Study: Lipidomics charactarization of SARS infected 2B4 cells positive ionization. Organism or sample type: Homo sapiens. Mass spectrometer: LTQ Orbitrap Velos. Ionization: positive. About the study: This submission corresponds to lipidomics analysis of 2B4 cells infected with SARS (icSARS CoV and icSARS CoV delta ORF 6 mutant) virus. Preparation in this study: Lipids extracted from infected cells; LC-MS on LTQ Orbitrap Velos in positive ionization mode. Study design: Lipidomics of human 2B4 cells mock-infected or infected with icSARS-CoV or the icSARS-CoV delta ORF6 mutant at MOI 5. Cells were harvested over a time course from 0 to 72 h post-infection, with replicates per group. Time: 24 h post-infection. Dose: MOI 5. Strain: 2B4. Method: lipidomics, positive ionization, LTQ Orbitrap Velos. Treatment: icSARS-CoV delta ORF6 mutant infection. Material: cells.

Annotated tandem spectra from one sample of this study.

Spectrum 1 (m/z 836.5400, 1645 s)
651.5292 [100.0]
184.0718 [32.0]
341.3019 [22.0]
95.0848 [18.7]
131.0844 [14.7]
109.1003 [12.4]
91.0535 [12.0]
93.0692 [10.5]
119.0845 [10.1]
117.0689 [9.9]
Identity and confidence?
Ion C46H79NO10P+, likely [M+H]+ of C46H78NO10P; structure open. Class: Glycerophospholipids.
Annotated peaks: 91.0535: C7H7+; 93.0692: C7H9+; 95.0848: C7H11+; 109.1003: C8H13+; 117.0689: C9H9+; 119.0845: C9H11+; 131.0844: C10H11+; 184.0718: C5H15NO4P+; 341.3019: C21H41O3+

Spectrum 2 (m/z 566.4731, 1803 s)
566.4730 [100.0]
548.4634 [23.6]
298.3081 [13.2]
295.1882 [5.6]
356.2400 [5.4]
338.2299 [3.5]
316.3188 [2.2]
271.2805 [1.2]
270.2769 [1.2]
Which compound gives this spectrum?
Best formula C34H63NO5 as [M+H]+; not identified further.
Annotated peaks: 270.2769: C17H36NO+; 295.1882: C17H27O4+; 298.3081: C19H40NO+; 316.3188: C19H42NO2+; 338.2299: C19H32NO4+; 356.2400: C19H34NO5+; 548.4634: C34H62NO4+ loss of H2O; 566.4730: C34H64NO5+ precursor

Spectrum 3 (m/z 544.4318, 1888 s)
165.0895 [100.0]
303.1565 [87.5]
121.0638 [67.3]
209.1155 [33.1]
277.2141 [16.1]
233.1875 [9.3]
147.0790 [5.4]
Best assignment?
Ion formula C34H58NO4+; adduct and structure open.
Annotated peaks: 121.0638: C8H9O+; 147.0790: C10H11O+; 165.0895: C10H13O2+; 209.1155: C12H17O3+; 233.1875: C16H25O+; 277.2141: C18H29O2+; 303.1565: C18H23O4+

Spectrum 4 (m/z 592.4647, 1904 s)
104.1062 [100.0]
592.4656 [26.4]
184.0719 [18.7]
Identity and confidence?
[M+H]+ of LPC O-24:1, C32H66NO6P.
Annotated peaks: 104.1062: C5H14NO+; 184.0719: C5H15NO4P+; 592.4656: C32H67NO6P+ precursor

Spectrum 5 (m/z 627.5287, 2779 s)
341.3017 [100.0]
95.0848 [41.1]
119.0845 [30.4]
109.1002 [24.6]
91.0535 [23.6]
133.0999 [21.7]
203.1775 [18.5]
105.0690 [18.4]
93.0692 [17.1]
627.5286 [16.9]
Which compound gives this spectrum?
Ion formula C41H71O4+; adduct and structure open. Class: Glycerolipids.
Annotated peaks: 91.0535: C7H7+; 93.0692: C7H9+; 95.0848: C7H11+; 105.0690: C8H9+; 109.1002: C8H13+; 119.0845: C9H11+; 133.0999: C10H13+; 203.1775: C15H23+; 341.3017: C21H41O3+; 627.5286: C41H71O4+ precursor

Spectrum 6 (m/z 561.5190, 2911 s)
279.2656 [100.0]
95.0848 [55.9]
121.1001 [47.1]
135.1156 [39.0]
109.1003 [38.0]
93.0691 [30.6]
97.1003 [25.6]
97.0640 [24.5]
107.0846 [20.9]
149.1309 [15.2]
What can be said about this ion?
Ion formula probably C37H69O3+.
Annotated peaks: 93.0691: C7H9+; 95.0848: C7H11+; 97.0640: C6H9O+; 97.1003: C7H13+; 107.0846: C8H11+; 109.1003: C8H13+; 121.1001: C9H13+; 135.1156: C10H15+; 149.1309: C11H17+; 279.2656: C19H35O+

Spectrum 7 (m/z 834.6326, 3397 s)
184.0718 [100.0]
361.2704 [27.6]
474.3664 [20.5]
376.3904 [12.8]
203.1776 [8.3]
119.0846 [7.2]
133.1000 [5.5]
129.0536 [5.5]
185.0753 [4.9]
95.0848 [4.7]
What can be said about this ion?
Ion formula C49H89NO7P+; adduct and structure open. Class: Glycerophospholipids.
Annotated peaks: 95.0848: C7H11+; 119.0846: C9H11+; 129.0536: C6H9O3+; 133.1000: C10H13+; 184.0718: C5H15NO4P+; 203.1776: C15H23+; 361.2704: C23H37O3+; 376.3904: C26H50N+; 474.3664: C26H53NO4P+

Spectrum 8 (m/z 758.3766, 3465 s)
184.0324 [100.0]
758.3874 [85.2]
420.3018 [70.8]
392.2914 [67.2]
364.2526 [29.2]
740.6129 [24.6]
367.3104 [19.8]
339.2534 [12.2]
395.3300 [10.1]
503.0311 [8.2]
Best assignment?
C41H50F2N7O5+ fits the precursor and fragments; [M+H]+ of C41H49F2N7O5. Structure not assigned.
Annotated peaks: 420.3018: C29H39FN+

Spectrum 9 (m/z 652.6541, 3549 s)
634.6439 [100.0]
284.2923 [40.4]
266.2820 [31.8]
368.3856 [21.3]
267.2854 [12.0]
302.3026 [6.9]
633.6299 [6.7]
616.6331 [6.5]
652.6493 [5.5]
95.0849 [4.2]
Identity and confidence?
Ion C42H86NO3+, likely [M+H]+ of C42H85NO3; structure open. Class: Sphingolipids.
Annotated peaks: 95.0849: C7H11+; 266.2820: C18H36N+; 284.2923: C18H38NO+; 302.3026: C18H40NO2+; 368.3856: C24H50NO+; 616.6331: C42H82NO+ loss of 2 H2O; 634.6439: C42H84NO2+ loss of H2O; 652.6493: C42H86NO3+ precursor

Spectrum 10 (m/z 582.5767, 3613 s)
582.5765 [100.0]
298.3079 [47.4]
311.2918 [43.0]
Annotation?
Ion formula C37H76NO3+; adduct and structure open.
Annotated peaks: 298.3079: C19H40NO+; 311.2918: C20H39O2+; 582.5765: C37H76NO3+ precursor

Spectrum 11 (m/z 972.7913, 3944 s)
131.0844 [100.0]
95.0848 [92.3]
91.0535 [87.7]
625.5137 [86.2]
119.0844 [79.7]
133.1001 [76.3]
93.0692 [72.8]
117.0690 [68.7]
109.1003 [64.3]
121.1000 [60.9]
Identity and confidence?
Level 3: TG 60:10 | C63H102O6 | [M+NH4]+. Sum composition; the individual chains are not resolved.
Annotated peaks: 91.0535: C7H7+; 93.0692: C7H9+; 95.0848: C7H11+; 109.1003: C8H13+; 117.0690: C9H9+; 119.0844: C9H11+; 121.1000: C9H13+; 131.0844: C10H11+; 133.1001: C10H13+; 625.5137: C41H69O4+

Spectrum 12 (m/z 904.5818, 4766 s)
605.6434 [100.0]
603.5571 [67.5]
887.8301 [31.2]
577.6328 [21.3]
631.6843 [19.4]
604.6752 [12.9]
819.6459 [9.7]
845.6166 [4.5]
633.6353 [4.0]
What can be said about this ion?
Ion formula C45H88NNaO13P+; adduct and structure open. This ion alone may not settle the call.
